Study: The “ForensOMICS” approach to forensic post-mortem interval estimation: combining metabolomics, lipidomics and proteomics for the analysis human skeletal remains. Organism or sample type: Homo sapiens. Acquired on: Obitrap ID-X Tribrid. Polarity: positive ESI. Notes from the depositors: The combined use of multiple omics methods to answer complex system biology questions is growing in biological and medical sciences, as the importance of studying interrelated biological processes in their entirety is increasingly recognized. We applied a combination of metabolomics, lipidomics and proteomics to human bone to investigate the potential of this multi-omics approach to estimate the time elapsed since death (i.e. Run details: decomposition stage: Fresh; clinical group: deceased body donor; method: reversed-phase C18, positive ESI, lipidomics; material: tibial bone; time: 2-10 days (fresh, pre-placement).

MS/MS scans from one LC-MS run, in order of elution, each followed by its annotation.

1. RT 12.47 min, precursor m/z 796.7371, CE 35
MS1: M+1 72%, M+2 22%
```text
523.4714|100 (C33H63O4+),
551.5026|43 (C35H67O4+),
495.4403|8 (C31H59O4+),
95.0852|6 (C7H11+),
579.5347|5 (C37H71O4+)
```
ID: [M+NH4]+ of TG 46:0, C49H94O6 (rule-based lipid annotation).

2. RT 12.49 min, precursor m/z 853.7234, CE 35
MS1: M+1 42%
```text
853.7237|100 (precursor),
597.4832|3 (C37H66NaO4+),
549.4870|2 (C35H65O4+),
575.5024|2 (C37H67O4+),
571.4680|2 (C35H64NaO4+),
94.8605|2,
579.5153|1,
551.5010|1,
577.5156|1,
599.5013|1,
94.8566|1,
109.1007|1 (C8H13+),
580.5233|1,
95.0852|1 (C7H11+),
554.5068|1,
578.5114|1,
573.4853|1,
97.1007|1 (C7H13+)
```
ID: Ion C53H98NaO6+, likely [M+Na]+ of C53H98O6; structure open. Class: Glycerolipids. (p = 0.96)

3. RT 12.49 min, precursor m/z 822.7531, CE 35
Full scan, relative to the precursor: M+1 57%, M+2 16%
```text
549.4872|100 (C35H65O4+),
523.4714|56 (C33H63O4+),
577.5181|44 (C37H69O4+),
551.5026|24 (C35H67O4+),
95.0852|8 (C7H11+),
109.1008|5 (C8H13+),
521.4557|5 (C33H61O4+)
```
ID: triacylglycerol; TG 48:1; C51H96O6; [M+NH4]+.

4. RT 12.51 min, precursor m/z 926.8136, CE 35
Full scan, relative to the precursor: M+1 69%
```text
627.5336|100 (C41H71O4+),
629.5496|58 (C41H73O4+),
603.5339|38 (C39H71O4+),
601.5181|35 (C39H69O4+),
599.5023|22 (C39H67O4+),
95.0851|13 (C7H11+),
909.7881|10 (C59H105O6+ (NH3 lost)),
109.1008|7 (C8H13+),
121.1007|7 (C9H13+),
339.2892|5 (C21H39O3+),
135.1164|5 (C10H15+),
265.2518|5 (C18H33O+),
289.2521|5 (C20H33O+),
107.0850|4 (C8H11+)
```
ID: Lipid: TG 56:5 (C59H104O6, [M+NH4]+).

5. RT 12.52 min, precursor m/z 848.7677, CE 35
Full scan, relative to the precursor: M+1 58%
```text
575.5024|100 (C37H67O4+),
549.4871|50 (C35H65O4+),
551.5025|38 (C35H67O4+),
577.5181|32 (C37H69O4+),
95.0851|14 (C7H11+),
603.5342|9 (C39H71O4+),
109.1007|9 (C8H13+),
121.1007|5 (C9H13+),
123.1164|5 (C9H15+)
```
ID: [M+NH4]+ of TG 50:2, C53H98O6 (rule-based lipid annotation). Sum composition; the individual chains are not resolved.

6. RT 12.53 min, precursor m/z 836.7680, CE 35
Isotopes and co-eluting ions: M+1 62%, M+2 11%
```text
537.4866|100 (C34H65O4+),
563.5021|87 (C36H67O4+),
577.5176|51 (C37H69O4+),
549.4866|43 (C35H65O4+),
591.5336|22 (C38H71O4+),
565.5179|15 (C36H69O4+),
95.0851|12 (C7H11+),
109.1007|8 (C8H13+),
97.1007|5 (C7H13+),
123.1163|4 (C9H15+)
```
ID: triacylglycerol; TG 49:1; C52H98O6; [M+NH4]+.

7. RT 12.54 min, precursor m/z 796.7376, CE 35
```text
523.4713|100 (C33H63O4+),
551.5019|41 (C35H67O4+),
495.4408|8 (C31H59O4+),
537.4845|7 (C34H65O4+),
95.0851|6 (C7H11+),
109.1009|4 (C8H13+),
579.5319|4 (C37H71O4+)
```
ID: triacylglycerol; TG 46:0; C49H94O6; [M+NH4]+. Sum composition; the individual chains are not resolved.

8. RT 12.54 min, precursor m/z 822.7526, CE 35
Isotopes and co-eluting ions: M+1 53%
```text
549.4871|100 (C35H65O4+),
523.4714|47 (C33H63O4+),
577.5181|36 (C37H69O4+),
551.5025|35 (C35H67O4+),
95.0852|8 (C7H11+),
521.4561|6 (C33H61O4+),
109.1008|5 (C8H13+)
```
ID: triacylglycerol; TG 48:1; C51H96O6; [M+NH4]+. Sum composition; the individual chains are not resolved.

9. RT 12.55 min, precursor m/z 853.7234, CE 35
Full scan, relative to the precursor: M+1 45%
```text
853.7238|100 (precursor),
597.4848|4 (C37H66NaO4+),
575.5027|3 (C37H67O4+),
94.8603|2,
571.4707|1 (C37H63O4+),
94.8566|1,
549.4897|1,
551.5012|1,
599.4980|1 (C37H68NaO4+),
577.5161|1,
547.4725|1 (C35H63O4+),
121.1009|1 (C9H13+),
123.1167|1 (C9H15+),
424.7240|1,
354.9225|1,
512.7512|1,
109.1007|1 (C8H13+),
95.0852|1 (C7H11+),
229.8830|1,
575.7349|1
```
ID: Ion C53H98NaO6+, likely [M+Na]+ of C53H98O6; structure open. Class: Glycerolipids. (p = 0.95)

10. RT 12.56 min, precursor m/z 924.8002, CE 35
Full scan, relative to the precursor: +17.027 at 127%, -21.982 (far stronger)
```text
579.5336|100 (C37H71O4+),
577.5180|35 (C37H69O4+),
651.5323|31 (C43H71O4+),
623.5020|23 (C41H67O4+),
95.0852|13 (C7H11+),
625.5186|10 (C41H69O4+),
313.2735|9 (C19H37O3+),
133.0855|8,
311.2371|8 (C22H31O+),
603.5322|8 (C39H71O4+),
109.1008|8 (C8H13+),
97.1009|6 (C7H13+),
171.1161|6 (C13H15+),
558.8824|6,
131.0849|5 (C10H11+),
368.6626|5,
819.4365|5,
105.0695|5 (C8H9+),
182.8536|4,
157.1002|4 (C12H13+),
159.1165|4 (C12H15+),
203.1792|4 (C15H23+)
```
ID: Ion formula probably C59H106NO6+.

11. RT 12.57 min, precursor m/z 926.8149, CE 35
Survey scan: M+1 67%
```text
627.5337|100 (C41H71O4+),
603.5339|62 (C39H71O4+),
629.5493|17 (C41H73O4+),
95.0852|11 (C7H11+),
601.5185|11 (C39H69O4+),
289.2520|8 (C20H33O+),
121.1008|7 (C9H13+),
909.7878|7 (C59H105O6+ (NH3 lost)),
599.5027|7 (C39H67O4+),
339.2892|7 (C21H39O3+),
135.1164|5 (C10H15+),
109.1008|5 (C8H13+),
265.2522|5 (C18H33O+)
```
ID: Level 3: TG 56:5 | C59H104O6 | [M+NH4]+.

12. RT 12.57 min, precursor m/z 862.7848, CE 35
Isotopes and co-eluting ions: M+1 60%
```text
563.5025|100 (C36H67O4+),
575.5026|43 (C37H67O4+),
591.5337|30 (C38H71O4+),
603.5340|25 (C39H71O4+),
589.5181|9 (C38H69O4+),
95.0852|8 (C7H11+),
565.5182|7 (C36H69O4+),
109.1008|5 (C8H13+)
```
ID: Level 3: TG 51:2 | C54H100O6 | [M+NH4]+. Only the total of carbons and double bonds is known.

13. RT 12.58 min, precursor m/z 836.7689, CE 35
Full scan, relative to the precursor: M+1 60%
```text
537.4871|100 (C34H65O4+),
563.5026|82 (C36H67O4+),
577.5181|48 (C37H69O4+),
549.4872|43 (C35H65O4+),
591.5342|19 (C38H71O4+),
95.0852|15 (C7H11+),
565.5182|14 (C36H69O4+),
109.1008|9 (C8H13+),
123.1165|6 (C9H15+),
97.1008|6 (C7H13+),
265.2521|5 (C18H33O+),
121.1008|5 (C9H13+),
135.1165|4 (C10H15+)
```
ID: Level 3: TG 49:1 | C52H98O6 | [M+NH4]+. Only the total of carbons and double bonds is known.

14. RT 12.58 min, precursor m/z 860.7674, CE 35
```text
561.4862|100 (C36H65O4+),
589.5189|86 (C38H69O4+),
575.5018|65 (C37H67O4+),
133.0855|47,
578.5867|42 (C38H76NO2+),
177.1116|28,
843.6385|20,
603.5314|19 (C39H71O4+),
109.1007|18 (C8H13+),
644.2014|16,
628.9163|15,
248.0501|15,
492.9641|14,
385.3669|13 (C24H49O3+),
497.2036|13,
472.0921|13,
394.7123|13,
97.1008|13 (C7H13+),
295.2834|12,
155.9722|11,
123.0009|10,
95.0849|9 (C7H11+)
```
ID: The ion is C54H102NO6+. (p = 1.00)

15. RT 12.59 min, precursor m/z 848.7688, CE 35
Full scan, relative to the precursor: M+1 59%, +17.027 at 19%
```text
576.5057|100,
550.4902|61,
578.5210|50,
575.5025|44 (C37H67O4+),
552.5057|38,
549.4870|32 (C35H65O4+),
577.5179|18 (C37H69O4+),
551.5022|17 (C35H67O4+),
95.0851|14 (C7H11+),
604.5367|9,
109.1008|6 (C8H13+),
548.4748|6,
313.2730|5 (C19H37O3+),
135.1163|5 (C10H15+),
97.1008|5 (C7H13+),
121.1006|5 (C9H13+),
603.5346|5 (C39H71O4+)
```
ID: Level 3: TG 50:2 | C53H98O6 | [M+NH4]+. Sum composition; the individual chains are not resolved.

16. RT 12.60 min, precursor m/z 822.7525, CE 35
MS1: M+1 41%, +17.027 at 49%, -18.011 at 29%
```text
549.4867|100 (C35H65O4+),
523.4711|46 (C33H63O4+),
551.5020|40 (C35H67O4+),
577.5175|34 (C37H69O4+),
95.0851|9 (C7H11+),
313.2732|6 (C19H37O3+),
109.1007|6 (C8H13+),
521.4554|5 (C33H61O4+),
89.0593|5
```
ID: [M+NH4]+ of TG 48:1, C51H96O6 (rule-based lipid annotation).

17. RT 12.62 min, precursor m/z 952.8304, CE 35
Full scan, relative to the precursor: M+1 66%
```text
653.5491|100 (C43H73O4+),
603.5338|66 (C39H71O4+),
315.2679|14 (C22H35O+),
339.2892|12 (C21H39O3+),
95.0853|11 (C7H11+),
121.1010|8 (C9H13+),
135.1166|8 (C10H15+),
935.8036|7 (C61H107O6+ (NH3 lost)),
265.2524|7 (C18H33O+),
297.2574|6 (C22H33+),
109.1010|6 (C8H13+),
203.1791|6 (C15H23+),
105.0697|5 (C8H9+),
133.1010|5,
119.0853|5 (C9H11+),
107.0853|4 (C8H11+)
```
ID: Lipid: TG 58:6 (C61H106O6, [M+NH4]+).

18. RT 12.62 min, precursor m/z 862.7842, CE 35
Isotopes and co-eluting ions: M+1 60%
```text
563.5025|100 (C36H67O4+),
589.5182|33 (C38H69O4+),
603.5341|31 (C39H71O4+),
577.5181|23 (C37H69O4+),
575.5026|16 (C37H67O4+),
591.5336|11 (C38H71O4+),
95.0852|8 (C7H11+),
565.5186|7 (C36H69O4+),
109.1008|6 (C8H13+),
135.1164|4 (C10H15+),
121.1008|4 (C9H13+)
```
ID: Lipid: TG 51:2 (C54H100O6, [M+NH4]+). Sum composition; the individual chains are not resolved.

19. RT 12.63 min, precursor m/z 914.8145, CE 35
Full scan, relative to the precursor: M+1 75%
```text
615.5339|100 (C40H71O4+),
601.5182|89 (C39H69O4+),
617.5496|84 (C40H73O4+),
95.0851|18 (C7H11+),
589.5188|16 (C38H69O4+),
629.5490|11 (C41H73O4+),
897.7878|9 (C58H105O6+ (NH3 lost)),
109.1008|8 (C8H13+),
135.1164|7 (C10H15+),
121.1008|7 (C9H13+),
603.5339|6 (C39H71O4+),
263.2363|6 (C18H31O+),
123.1163|5 (C9H15+),
93.0695|5 (C7H9+),
627.5347|5 (C41H71O4+),
97.1008|4 (C7H13+),
107.0851|4 (C8H11+),
339.2890|4 (C21H39O3+)
```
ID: [M+NH4]+ of TG 55:4, C58H104O6 (rule-based lipid annotation).

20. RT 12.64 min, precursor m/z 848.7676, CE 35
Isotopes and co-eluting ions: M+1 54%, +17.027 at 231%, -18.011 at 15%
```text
575.5023|100 (C37H67O4+),
549.4870|82 (C35H65O4+),
577.5179|67 (C37H69O4+),
551.5024|40 (C35H67O4+),
603.5341|16 (C39H71O4+),
95.0851|13 (C7H11+),
313.2732|9 (C19H37O3+),
109.1008|7 (C8H13+),
135.1162|5 (C10H15+),
97.1008|5 (C7H13+),
121.1007|5 (C9H13+)
```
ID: triacylglycerol; TG 50:2; C53H98O6; [M+NH4]+.
